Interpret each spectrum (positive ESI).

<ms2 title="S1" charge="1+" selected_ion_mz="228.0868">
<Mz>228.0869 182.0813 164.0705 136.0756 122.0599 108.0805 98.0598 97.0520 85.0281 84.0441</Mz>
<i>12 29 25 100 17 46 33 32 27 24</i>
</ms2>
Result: Ion formula C10H14NO5+; adduct and structure open. Class: Carboxylic acids and derivatives. Retention 83 s.
Peak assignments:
- m/z 228.0869 precursor
- m/z 182.0813 C9H12NO3+ (loss of CH2O2)
- m/z 164.0705 C9H10NO2+ (loss of CH2O2 + H2O)
- m/z 136.0756 C8H10NO+ (loss of C2H4O4)
- m/z 122.0599 C7H8NO+
- m/z 108.0805 C7H10N+
- m/z 98.0598 C5H8NO+
- m/z 85.0281 C4H5O2+
- m/z 84.0441 C4H6NO+

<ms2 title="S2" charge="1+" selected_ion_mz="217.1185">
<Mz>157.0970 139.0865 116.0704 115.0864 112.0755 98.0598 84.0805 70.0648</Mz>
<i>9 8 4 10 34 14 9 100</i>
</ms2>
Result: Ion C9H17N2O4+, likely [M+H]+ of C9H16N2O4; structure open. Class: Carboxylic acids and derivatives. Retention 73 s.
Peak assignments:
- m/z 157.0970 C7H13N2O2+ (loss of C2H4O2)
- m/z 139.0865 C7H11N2O+ (loss of C2H6O3)
- m/z 116.0704 C5H10NO2+
- m/z 115.0864 C5H11N2O+
- m/z 112.0755 C6H10NO+
- m/z 98.0598 C5H8NO+
- m/z 84.0805 C5H10N+
- m/z 70.0648 C4H8N+
Structure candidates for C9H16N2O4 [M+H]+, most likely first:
- 2,5-Bis(acetylamino)pentanoic acid, CC(=O)NCCCC(NC(C)=O)C(=O)O (0.36)
- 5-amino-2-(diacetylamino)pentanoic acid, CC(=O)N(C(C)=O)C(CCCN)C(=O)O (0.03)
- other (0.61)

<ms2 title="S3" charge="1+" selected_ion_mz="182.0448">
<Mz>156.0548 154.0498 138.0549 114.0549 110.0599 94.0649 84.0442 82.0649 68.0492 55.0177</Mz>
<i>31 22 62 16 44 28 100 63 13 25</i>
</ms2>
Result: Ion formula C8H8NO4+; adduct and structure open. Retention 56 s.
Peak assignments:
- m/z 154.0498 C7H8NO3+ (loss of CO)
- m/z 138.0549 C7H8NO2+ (loss of CO2)
- m/z 110.0599 C6H8NO+ (loss of C2O3)
- m/z 94.0649 C6H8N+ (loss of C2O4)
- m/z 84.0442 C4H6NO+ (loss of C4H2O3)
- m/z 82.0649 C5H8N+ (loss of C3O4)
- m/z 68.0492 C4H6N+
- m/z 55.0177 C3H3O+

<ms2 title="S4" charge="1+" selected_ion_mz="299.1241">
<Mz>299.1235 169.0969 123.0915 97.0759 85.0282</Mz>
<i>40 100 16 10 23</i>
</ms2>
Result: Ion formula C13H19N2O6+; adduct and structure open. Class: Carboxylic acids and derivatives. Retention 68 s.
Peak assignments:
- m/z 299.1235 precursor
- m/z 169.0969 C8H13N2O2+
- m/z 123.0915 C7H11N2+
- m/z 97.0759 C5H9N2+
- m/z 85.0282 C4H5O2+

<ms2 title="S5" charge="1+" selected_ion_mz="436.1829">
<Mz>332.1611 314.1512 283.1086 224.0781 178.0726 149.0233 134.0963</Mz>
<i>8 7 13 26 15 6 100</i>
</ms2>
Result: Not annotated. Retention 85 s.

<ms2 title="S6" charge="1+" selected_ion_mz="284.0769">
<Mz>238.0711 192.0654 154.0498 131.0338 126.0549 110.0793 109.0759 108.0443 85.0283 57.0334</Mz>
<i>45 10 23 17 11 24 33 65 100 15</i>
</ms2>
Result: Ion formula C12H14NO7+; adduct and structure open. Retention 72 s.
Peak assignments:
- m/z 238.0711 C11H12NO5+ (loss of CH2O2)
- m/z 192.0654 C10H10NO3+ (loss of C2H4O4)
- m/z 154.0498 C7H8NO3+
- m/z 131.0338 C5H7O4+
- m/z 126.0549 C6H8NO2+
- m/z 108.0443 C6H6NO+
- m/z 85.0283 C4H5O2+
- m/z 57.0334 C3H5O+

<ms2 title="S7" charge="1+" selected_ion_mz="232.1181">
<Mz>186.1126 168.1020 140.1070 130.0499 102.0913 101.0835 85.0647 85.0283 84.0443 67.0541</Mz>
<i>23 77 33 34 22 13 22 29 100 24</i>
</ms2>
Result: Ion C10H18NO5+, likely [M+H]+ of C10H17NO5; structure open. Class: Carboxylic acids and derivatives. Retention 54 s.
Peak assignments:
- m/z 186.1126 C9H16NO3+ (loss of CH2O2)
- m/z 168.1020 C9H14NO2+ (loss of CH2O2 + H2O)
- m/z 140.1070 C8H14NO+ (loss of C2H4O4)
- m/z 130.0499 C5H8NO3+
- m/z 102.0913 C5H12NO+
- m/z 85.0647 C5H9O+
- m/z 85.0283 C4H5O2+
- m/z 84.0443 C4H6NO+
- m/z 67.0541 C5H7+

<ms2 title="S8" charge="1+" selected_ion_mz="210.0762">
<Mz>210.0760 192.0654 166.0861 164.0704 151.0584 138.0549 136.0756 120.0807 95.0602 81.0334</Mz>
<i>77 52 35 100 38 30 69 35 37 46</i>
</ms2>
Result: Ion formula C10H12NO4+; adduct and structure open. Retention 66 s.
Peak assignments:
- m/z 210.0760 precursor
- m/z 192.0654 C10H10NO3+ (loss of H2O)
- m/z 166.0861 C9H12NO2+ (loss of CO2)
- m/z 164.0704 C9H10NO2+ (loss of CH2O2)
- m/z 138.0549 C7H8NO2+ (loss of C3H4O2)
- m/z 136.0756 C8H10NO+ (loss of C2H2O3)
- m/z 120.0807 C8H10N+ (loss of C2H2O4)
- m/z 81.0334 C5H5O+

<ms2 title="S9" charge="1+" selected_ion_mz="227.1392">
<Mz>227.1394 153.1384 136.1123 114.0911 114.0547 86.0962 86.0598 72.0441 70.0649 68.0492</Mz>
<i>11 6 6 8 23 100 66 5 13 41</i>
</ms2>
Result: [M+H]+ of C11H18N2O3. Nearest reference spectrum cyclo(L-Leu-L-4-Hyp), CC(C)CC1NC(=O)C2CC(O)CN2C1=O; the fit is partial, so an isomer is as likely. Belongs to Organic acids and derivatives / Carboxylic acids and derivatives. Retention 37 s.
Peak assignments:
- m/z 227.1394 precursor
- m/z 153.1384 C9H17N2+ (loss of C2H2O3)
- m/z 136.1123 C9H14N+ (loss of C2H5NO3)
- m/z 114.0911 C6H12NO+
- m/z 114.0547 C5H8NO2+
- m/z 86.0962 C5H12N+
- m/z 86.0598 C4H8NO+
- m/z 72.0441 C3H6NO+
- m/z 70.0649 C4H8N+
- m/z 68.0492 C4H6N+

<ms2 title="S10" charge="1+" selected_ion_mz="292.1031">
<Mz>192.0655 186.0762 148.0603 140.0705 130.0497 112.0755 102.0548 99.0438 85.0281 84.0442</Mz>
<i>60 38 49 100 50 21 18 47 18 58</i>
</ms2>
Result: Ion formula C11H18NO8+; adduct and structure open. Class: Carboxylic acids and derivatives. Retention 64 s.
Peak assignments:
- m/z 192.0655 C10H10NO3+
- m/z 186.0762 C8H12NO4+
- m/z 148.0603 C5H10NO4+
- m/z 140.0705 C7H10NO2+
- m/z 130.0497 C5H8NO3+
- m/z 112.0755 C6H10NO+
- m/z 102.0548 C4H8NO2+
- m/z 99.0438 C5H7O2+
- m/z 85.0281 C4H5O2+
- m/z 84.0442 C4H6NO+

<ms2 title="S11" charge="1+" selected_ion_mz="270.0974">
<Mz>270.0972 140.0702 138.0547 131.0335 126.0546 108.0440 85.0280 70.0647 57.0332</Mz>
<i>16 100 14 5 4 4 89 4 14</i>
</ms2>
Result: Ion C12H16NO6+, likely [M+H]+ of C12H15NO6; structure open. Class: Carboxylic acids and derivatives. Retention 73 s.
Peak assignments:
- m/z 270.0972 precursor
- m/z 140.0702 C7H10NO2+
- m/z 138.0547 C7H8NO2+
- m/z 131.0335 C5H7O4+
- m/z 126.0546 C6H8NO2+
- m/z 108.0440 C6H6NO+
- m/z 85.0280 C4H5O2+
- m/z 70.0647 C4H8N+
- m/z 57.0332 C3H5O+

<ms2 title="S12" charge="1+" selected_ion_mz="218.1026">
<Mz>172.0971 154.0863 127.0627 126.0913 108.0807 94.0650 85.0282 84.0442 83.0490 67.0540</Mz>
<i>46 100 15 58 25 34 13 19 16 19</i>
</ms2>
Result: Ion C9H16NO5+, likely [M+H]+ of C9H15NO5; structure open. Class: Carboxylic acids and derivatives. Retention 66 s.
Peak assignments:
- m/z 172.0971 C8H14NO3+ (loss of CH2O2)
- m/z 154.0863 C8H12NO2+ (loss of CH2O2 + H2O)
- m/z 126.0913 C7H12NO+ (loss of C2H4O4)
- m/z 108.0807 C7H10N+
- m/z 94.0650 C6H8N+
- m/z 85.0282 C4H5O2+
- m/z 84.0442 C4H6NO+
- m/z 83.0490 C5H7O+
- m/z 67.0540 C5H7+
Structure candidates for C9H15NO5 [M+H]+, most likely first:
- CC(=O)C(C)NC(CCC(=O)O)C(=O)O (in silico) (0.18)
- other (0.82)

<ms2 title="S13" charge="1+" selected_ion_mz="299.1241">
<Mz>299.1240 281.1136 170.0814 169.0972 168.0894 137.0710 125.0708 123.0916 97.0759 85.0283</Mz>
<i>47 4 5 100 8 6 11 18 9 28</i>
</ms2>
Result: Ion formula C13H19N2O6+; adduct and structure open. Class: Carboxylic acids and derivatives. Retention 54 s.
Peak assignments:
- m/z 299.1240 precursor
- m/z 281.1136 C13H17N2O5+ (loss of H2O)
- m/z 170.0814 C8H12NO3+
- m/z 169.0972 C8H13N2O2+
- m/z 137.0710 C7H9N2O+
- m/z 125.0708 C6H9N2O+
- m/z 123.0916 C7H11N2+
- m/z 97.0759 C5H9N2+
- m/z 85.0283 C4H5O2+

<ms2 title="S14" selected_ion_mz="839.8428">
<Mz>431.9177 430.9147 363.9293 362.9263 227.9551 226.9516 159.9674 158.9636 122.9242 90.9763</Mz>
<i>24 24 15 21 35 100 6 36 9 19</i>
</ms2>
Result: Unknown. Retention 46 s.

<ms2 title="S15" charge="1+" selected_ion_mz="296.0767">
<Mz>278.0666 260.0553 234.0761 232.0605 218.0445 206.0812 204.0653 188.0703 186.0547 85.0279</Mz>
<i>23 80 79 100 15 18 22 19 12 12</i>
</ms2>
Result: Ion C13H14NO7+, likely [M+H]+ of C13H13NO7; structure open. Retention 74 s.
Peak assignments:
- m/z 260.0553 C13H10NO5+ (loss of 2 H2O)
- m/z 234.0761 C12H12NO4+ (loss of CH2O3)
- m/z 232.0605 C12H10NO4+ (loss of CH2O2 + H2O)
- m/z 218.0445 C11H8NO4+ (loss of C2H6O3)
- m/z 206.0812 C11H12NO3+ (loss of C2H2O4)
- m/z 204.0653 C11H10NO3+ (loss of C2H4O4)
- m/z 188.0703 C11H10NO2+
- m/z 186.0547 C11H8NO2+
- m/z 85.0279 C4H5O2+

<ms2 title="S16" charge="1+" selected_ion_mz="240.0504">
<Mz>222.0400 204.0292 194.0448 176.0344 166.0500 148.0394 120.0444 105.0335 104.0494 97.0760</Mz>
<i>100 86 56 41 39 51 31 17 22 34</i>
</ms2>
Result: Ion formula C10H10NO6+; adduct and structure open. Retention 79 s.
Peak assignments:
- m/z 222.0400 C10H8NO5+ (loss of H2O)
- m/z 204.0292 C10H6NO4+ (loss of 2 H2O)
- m/z 194.0448 C9H8NO4+ (loss of CH2O2)
- m/z 176.0344 C9H6NO3+ (loss of CH2O2 + H2O)
- m/z 166.0500 C8H8NO3+ (loss of C2H2O3)
- m/z 148.0394 C8H6NO2+ (loss of C2H4O4)
- m/z 120.0444 C7H6NO+
- m/z 105.0335 C7H5O+
- m/z 104.0494 C7H6N+

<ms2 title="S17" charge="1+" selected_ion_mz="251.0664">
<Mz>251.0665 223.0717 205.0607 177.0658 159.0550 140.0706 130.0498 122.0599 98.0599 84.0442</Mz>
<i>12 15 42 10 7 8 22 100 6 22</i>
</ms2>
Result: Ion C11H11N2O5+, likely [M+H]+ of C11H10N2O5; structure open. Retention 75 s.
Peak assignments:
- m/z 251.0665 precursor
- m/z 223.0717 C10H11N2O4+ (loss of CO)
- m/z 205.0607 C10H9N2O3+ (loss of CH2O2)
- m/z 177.0658 C9H9N2O2+ (loss of C2H2O3)
- m/z 159.0550 C9H7N2O+ (loss of C2H4O4)
- m/z 130.0498 C5H8NO3+
- m/z 122.0599 C7H8NO+
- m/z 98.0599 C5H8NO+
- m/z 84.0442 C4H6NO+

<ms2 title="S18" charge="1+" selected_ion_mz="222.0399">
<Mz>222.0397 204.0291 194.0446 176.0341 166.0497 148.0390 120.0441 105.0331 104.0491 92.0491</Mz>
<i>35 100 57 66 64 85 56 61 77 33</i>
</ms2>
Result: Ion formula C10H8NO5+; adduct and structure open. Retention 83 s.
Peak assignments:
- m/z 222.0397 precursor
- m/z 204.0291 C10H6NO4+ (loss of H2O)
- m/z 194.0446 C9H8NO4+ (loss of CO)
- m/z 176.0341 C9H6NO3+ (loss of CH2O2)
- m/z 166.0497 C8H8NO3+ (loss of C2O2)
- m/z 148.0390 C8H6NO2+ (loss of C2H2O3)
- m/z 120.0441 C7H6NO+
- m/z 105.0331 C7H5O+
- m/z 104.0491 C7H6N+
- m/z 92.0491 C6H6N+

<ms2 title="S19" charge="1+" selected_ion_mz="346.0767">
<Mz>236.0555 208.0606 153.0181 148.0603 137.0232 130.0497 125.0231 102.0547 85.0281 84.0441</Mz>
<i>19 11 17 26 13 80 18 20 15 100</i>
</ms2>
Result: Best ion formula, uncertain: C13H16NO10+. Class: Carboxylic acids and derivatives. Retention 73 s.
Peak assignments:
- m/z 236.0555 C11H10NO5+
- m/z 208.0606 C10H10NO4+
- m/z 153.0181 C7H5O4+
- m/z 148.0603 C5H10NO4+
- m/z 137.0232 C7H5O3+
- m/z 130.0497 C5H8NO3+
- m/z 125.0231 C6H5O3+
- m/z 102.0547 C4H8NO2+
- m/z 85.0281 C4H5O2+
- m/z 84.0441 C4H6NO+

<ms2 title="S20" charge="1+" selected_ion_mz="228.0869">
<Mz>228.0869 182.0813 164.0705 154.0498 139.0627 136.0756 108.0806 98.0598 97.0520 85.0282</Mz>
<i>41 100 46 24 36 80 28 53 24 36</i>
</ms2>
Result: Ion formula C10H14NO5+; adduct and structure open. Class: Carboxylic acids and derivatives. Retention 77 s.
Peak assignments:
- m/z 228.0869 precursor
- m/z 182.0813 C9H12NO3+ (loss of CH2O2)
- m/z 164.0705 C9H10NO2+ (loss of CH2O2 + H2O)
- m/z 154.0498 C7H8NO3+ (loss of C3H6O2)
- m/z 139.0627 C7H9NO2+•
- m/z 136.0756 C8H10NO+ (loss of C2H4O4)
- m/z 108.0806 C7H10N+
- m/z 98.0598 C5H8NO+
- m/z 85.0282 C4H5O2+

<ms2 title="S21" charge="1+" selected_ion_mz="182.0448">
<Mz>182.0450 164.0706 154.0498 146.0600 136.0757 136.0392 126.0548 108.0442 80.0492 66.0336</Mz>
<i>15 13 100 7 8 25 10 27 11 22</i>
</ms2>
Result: Ion formula C8H8NO4+; adduct and structure open. Class: Pyridines and derivatives. Retention 68 s.
Peak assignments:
- m/z 182.0450 precursor
- m/z 154.0498 C7H8NO3+ (loss of CO)
- m/z 136.0392 C7H6NO2+ (loss of CH2O2)
- m/z 126.0548 C6H8NO2+ (loss of C2O2)
- m/z 108.0442 C6H6NO+ (loss of C2H2O3)
- m/z 80.0492 C5H6N+
- m/z 66.0336 C4H4N+

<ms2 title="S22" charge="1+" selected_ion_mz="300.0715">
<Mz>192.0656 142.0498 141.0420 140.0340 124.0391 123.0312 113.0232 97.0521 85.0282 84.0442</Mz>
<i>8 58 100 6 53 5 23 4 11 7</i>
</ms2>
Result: Ion formula C12H14NO8+; adduct and structure open. Retention 87 s.
Peak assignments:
- m/z 192.0656 C10H10NO3+
- m/z 142.0498 C6H8NO3+
- m/z 141.0420 C6H7NO3+•
- m/z 140.0340 C6H6NO3+
- m/z 124.0391 C6H6NO2+
- m/z 113.0232 C5H5O3+
- m/z 85.0282 C4H5O2+
- m/z 84.0442 C4H6NO+

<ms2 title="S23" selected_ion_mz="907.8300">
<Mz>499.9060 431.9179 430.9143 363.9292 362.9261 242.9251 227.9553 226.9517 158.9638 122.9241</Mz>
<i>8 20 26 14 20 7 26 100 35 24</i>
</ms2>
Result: Unassigned. Retention 46 s.

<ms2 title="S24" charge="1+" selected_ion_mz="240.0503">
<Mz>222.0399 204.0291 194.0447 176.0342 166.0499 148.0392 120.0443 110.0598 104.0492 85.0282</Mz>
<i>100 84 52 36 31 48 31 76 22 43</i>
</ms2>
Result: Ion C10H10NO6+, likely [M+H]+ of C10H9NO6; structure open. Retention 83 s.
Peak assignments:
- m/z 222.0399 C10H8NO5+ (loss of H2O)
- m/z 204.0291 C10H6NO4+ (loss of 2 H2O)
- m/z 194.0447 C9H8NO4+ (loss of CH2O2)
- m/z 176.0342 C9H6NO3+ (loss of CH2O2 + H2O)
- m/z 166.0499 C8H8NO3+ (loss of C2H2O3)
- m/z 148.0392 C8H6NO2+ (loss of C2H4O4)
- m/z 120.0443 C7H6NO+
- m/z 110.0598 C6H8NO+
- m/z 104.0492 C7H6N+
- m/z 85.0282 C4H5O2+

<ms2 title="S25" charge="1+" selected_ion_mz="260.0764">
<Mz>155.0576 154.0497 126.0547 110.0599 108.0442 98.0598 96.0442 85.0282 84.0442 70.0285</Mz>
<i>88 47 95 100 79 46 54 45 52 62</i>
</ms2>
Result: Ion formula C10H14NO7+; adduct and structure open. Retention 84 s.
Peak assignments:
- m/z 155.0576 C7H9NO3+•
- m/z 154.0497 C7H8NO3+
- m/z 126.0547 C6H8NO2+
- m/z 110.0599 C6H8NO+
- m/z 108.0442 C6H6NO+
- m/z 98.0598 C5H8NO+
- m/z 96.0442 C5H6NO+
- m/z 85.0282 C4H5O2+
- m/z 84.0442 C4H6NO+
- m/z 70.0285 C3H4NO+

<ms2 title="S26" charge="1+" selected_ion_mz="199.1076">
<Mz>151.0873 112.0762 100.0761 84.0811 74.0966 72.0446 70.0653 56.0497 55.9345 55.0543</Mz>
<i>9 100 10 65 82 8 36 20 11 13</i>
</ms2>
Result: Ion formula C9H15N2O3+; adduct and structure open. Retention 86 s.
Peak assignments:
- m/z 112.0762 C6H10NO+ (loss of C3H5NO2)
- m/z 100.0761 C5H10NO+ (loss of C4H5NO2)
- m/z 84.0811 C5H10N+
- m/z 74.0966 C4H12N+
- m/z 72.0446 C3H6NO+
- m/z 70.0653 C4H8N+
- m/z 56.0497 C3H6N+
- m/z 55.0543 C4H7+

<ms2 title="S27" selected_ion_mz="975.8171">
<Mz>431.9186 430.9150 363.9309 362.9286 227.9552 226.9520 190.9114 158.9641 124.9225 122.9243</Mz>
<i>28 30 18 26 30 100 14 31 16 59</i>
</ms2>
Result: Not annotated. Retention 46 s.

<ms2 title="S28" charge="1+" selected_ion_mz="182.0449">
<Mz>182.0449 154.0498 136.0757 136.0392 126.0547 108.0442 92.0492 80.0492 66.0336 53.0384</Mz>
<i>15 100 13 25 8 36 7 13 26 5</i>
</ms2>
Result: Ion formula C8H8NO4+; adduct and structure open. Class: Pyridines and derivatives. Retention 78 s.
Peak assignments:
- m/z 182.0449 precursor
- m/z 154.0498 C7H8NO3+ (loss of CO)
- m/z 136.0392 C7H6NO2+ (loss of CH2O2)
- m/z 126.0547 C6H8NO2+ (loss of C2O2)
- m/z 108.0442 C6H6NO+ (loss of C2H2O3)
- m/z 92.0492 C6H6N+ (loss of C2H2O4)
- m/z 80.0492 C5H6N+
- m/z 66.0336 C4H4N+
- m/z 53.0384 C4H5+

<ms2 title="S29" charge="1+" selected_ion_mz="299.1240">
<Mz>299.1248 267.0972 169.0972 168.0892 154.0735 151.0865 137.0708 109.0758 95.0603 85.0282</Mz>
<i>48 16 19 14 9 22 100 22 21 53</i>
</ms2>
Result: Ion formula C13H19N2O6+; adduct and structure open. Retention 86 s.
Peak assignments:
- m/z 299.1248 precursor
- m/z 267.0972 C12H15N2O5+ (loss of CH4O)
- m/z 169.0972 C8H13N2O2+
- m/z 168.0892 C8H12N2O2+•
- m/z 151.0865 C8H11N2O+
- m/z 137.0708 C7H9N2O+
- m/z 109.0758 C6H9N2+
- m/z 95.0603 C5H7N2+
- m/z 85.0282 C4H5O2+

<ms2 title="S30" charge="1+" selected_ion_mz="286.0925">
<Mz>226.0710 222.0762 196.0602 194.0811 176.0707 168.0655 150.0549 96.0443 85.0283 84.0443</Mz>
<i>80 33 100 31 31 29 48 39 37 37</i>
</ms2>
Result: Ion formula C12H16NO7+; adduct and structure open. Class: Carboxylic acids and derivatives. Retention 78 s.
Peak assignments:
- m/z 226.0710 C10H12NO5+ (loss of C2H4O2)
- m/z 222.0762 C11H12NO4+ (loss of CH2O2 + H2O)
- m/z 196.0602 C9H10NO4+ (loss of C3H6O3)
- m/z 194.0811 C10H12NO3+ (loss of C2H4O4)
- m/z 176.0707 C10H10NO2+
- m/z 168.0655 C8H10NO3+
- m/z 150.0549 C8H8NO2+
- m/z 96.0443 C5H6NO+
- m/z 85.0283 C4H5O2+
- m/z 84.0443 C4H6NO+

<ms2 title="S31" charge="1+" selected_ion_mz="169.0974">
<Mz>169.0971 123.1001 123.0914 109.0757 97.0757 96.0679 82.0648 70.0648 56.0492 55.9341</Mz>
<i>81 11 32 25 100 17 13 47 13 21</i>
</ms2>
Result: Ion formula C8H13N2O2+; adduct and structure open. Retention 69 s.
Peak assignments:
- m/z 169.0971 precursor
- m/z 123.0914 C7H11N2+ (loss of CH2O2)
- m/z 109.0757 C6H9N2+ (loss of C2H4O2)
- m/z 97.0757 C5H9N2+ (loss of C3H4O2)
- m/z 82.0648 C5H8N+ (loss of C3H5NO2)
- m/z 70.0648 C4H8N+ (loss of C4H5NO2)
- m/z 56.0492 C3H6N+

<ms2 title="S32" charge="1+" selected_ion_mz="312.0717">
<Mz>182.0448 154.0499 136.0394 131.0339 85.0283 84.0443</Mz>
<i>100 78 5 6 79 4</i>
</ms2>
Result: Best ion formula, uncertain: C13H14NO8+. Retention 71 s.
Peak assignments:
- m/z 182.0448 C8H8NO4+
- m/z 154.0499 C7H8NO3+
- m/z 136.0394 C7H6NO2+
- m/z 131.0339 C5H7O4+
- m/z 85.0283 C4H5O2+
- m/z 84.0443 C4H6NO+

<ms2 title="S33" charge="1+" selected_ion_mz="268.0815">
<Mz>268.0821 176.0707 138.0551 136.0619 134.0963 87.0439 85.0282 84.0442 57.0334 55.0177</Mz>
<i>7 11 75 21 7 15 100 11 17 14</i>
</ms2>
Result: Best ion formula, uncertain: C12H14NO6+. Retention 76 s.
Peak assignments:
- m/z 268.0821 precursor
- m/z 176.0707 C10H10NO2+ (loss of C2H4O4)
- m/z 138.0551 C7H8NO2+
- m/z 134.0963 C9H12N+
- m/z 87.0439 C4H7O2+
- m/z 85.0282 C4H5O2+
- m/z 84.0442 C4H6NO+
- m/z 57.0334 C3H5O+
- m/z 55.0177 C3H3O+

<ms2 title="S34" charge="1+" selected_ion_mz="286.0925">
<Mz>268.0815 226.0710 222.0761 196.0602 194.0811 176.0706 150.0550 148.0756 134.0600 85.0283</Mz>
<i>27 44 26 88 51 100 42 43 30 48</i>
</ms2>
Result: Ion formula C12H16NO7+; adduct and structure open. Class: Carboxylic acids and derivatives. Retention 82 s.
Peak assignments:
- m/z 268.0815 C12H14NO6+ (loss of H2O)
- m/z 226.0710 C10H12NO5+ (loss of C2H4O2)
- m/z 222.0761 C11H12NO4+ (loss of CH2O2 + H2O)
- m/z 196.0602 C9H10NO4+ (loss of C3H6O3)
- m/z 194.0811 C10H12NO3+ (loss of C2H4O4)
- m/z 176.0706 C10H10NO2+
- m/z 150.0550 C8H8NO2+
- m/z 148.0756 C9H10NO+
- m/z 134.0600 C8H8NO+
- m/z 85.0283 C4H5O2+

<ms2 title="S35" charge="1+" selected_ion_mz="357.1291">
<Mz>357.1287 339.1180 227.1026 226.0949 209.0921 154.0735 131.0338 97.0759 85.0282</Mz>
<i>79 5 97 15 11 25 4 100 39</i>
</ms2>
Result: Level 4: C15H20N2O8 | [M+H]+. Retention 69 s.
Peak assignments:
- m/z 357.1287 precursor
- m/z 339.1180 C15H19N2O7+ (loss of H2O)
- m/z 227.1026 C10H15N2O4+
- m/z 226.0949 C10H14N2O4+•
- m/z 209.0921 C10H13N2O3+
- m/z 154.0735 C7H10N2O2+•
- m/z 131.0338 C5H7O4+
- m/z 97.0759 C5H9N2+
- m/z 85.0282 C4H5O2+

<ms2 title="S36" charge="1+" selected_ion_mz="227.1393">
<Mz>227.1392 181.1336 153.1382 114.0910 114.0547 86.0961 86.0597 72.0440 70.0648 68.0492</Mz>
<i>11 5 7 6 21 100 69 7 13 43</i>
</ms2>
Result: [M+H]+ of C11H18N2O3. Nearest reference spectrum cyclo(L-Leu-L-4-Hyp), CC(C)CC1NC(=O)C2CC(O)CN2C1=O; the fit is partial, so an isomer is as likely. Compound class: Organic acids and derivatives > Carboxylic acids and derivatives. Retention 33 s.
Peak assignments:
- m/z 227.1392 precursor
- m/z 181.1336 C10H17N2O+ (loss of CH2O2)
- m/z 153.1382 C9H17N2+ (loss of C2H2O3)
- m/z 114.0910 C6H12NO+
- m/z 114.0547 C5H8NO2+
- m/z 86.0961 C5H12N+
- m/z 86.0597 C4H8NO+
- m/z 72.0440 C3H6NO+
- m/z 70.0648 C4H8N+
- m/z 68.0492 C4H6N+

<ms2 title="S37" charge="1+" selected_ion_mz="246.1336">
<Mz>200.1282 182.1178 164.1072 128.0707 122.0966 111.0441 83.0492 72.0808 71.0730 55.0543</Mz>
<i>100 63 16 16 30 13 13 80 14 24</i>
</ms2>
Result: Ion C11H20NO5+, likely [M+H]+ of C11H19NO5; structure open. Class: Carboxylic acids and derivatives. Retention 79 s.
Peak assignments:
- m/z 200.1282 C10H18NO3+ (loss of CH2O2)
- m/z 182.1178 C10H16NO2+ (loss of CH2O2 + H2O)
- m/z 164.1072 C10H14NO+ (loss of CH6O4)
- m/z 128.0707 C6H10NO2+
- m/z 122.0966 C8H12N+
- m/z 111.0441 C6H7O2+
- m/z 83.0492 C5H7O+
- m/z 72.0808 C4H10N+
- m/z 55.0543 C4H7+

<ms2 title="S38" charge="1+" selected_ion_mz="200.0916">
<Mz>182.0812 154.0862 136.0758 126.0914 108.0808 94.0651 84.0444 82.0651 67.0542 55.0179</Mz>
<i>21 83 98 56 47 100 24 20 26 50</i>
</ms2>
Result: Ion formula C9H14NO4+; adduct and structure open. May be an in-source fragment. Retention 66 s.
Peak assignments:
- m/z 182.0812 C9H12NO3+ (loss of H2O)
- m/z 154.0862 C8H12NO2+ (loss of CH2O2)
- m/z 136.0758 C8H10NO+ (loss of CH2O2 + H2O)
- m/z 126.0914 C7H12NO+ (loss of C2H2O3)
- m/z 108.0808 C7H10N+ (loss of C2H4O4)
- m/z 94.0651 C6H8N+
- m/z 84.0444 C4H6NO+
- m/z 82.0651 C5H8N+
- m/z 67.0542 C5H7+
- m/z 55.0179 C3H3O+

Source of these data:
Species: Amycolatopsis japonicum
Mass spectrometer: Orbitrap ID-X
Preparation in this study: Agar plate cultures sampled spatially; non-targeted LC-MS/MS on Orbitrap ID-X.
Genotype: EDDS gene deletion mutant
Setting: agar plate
Dataset: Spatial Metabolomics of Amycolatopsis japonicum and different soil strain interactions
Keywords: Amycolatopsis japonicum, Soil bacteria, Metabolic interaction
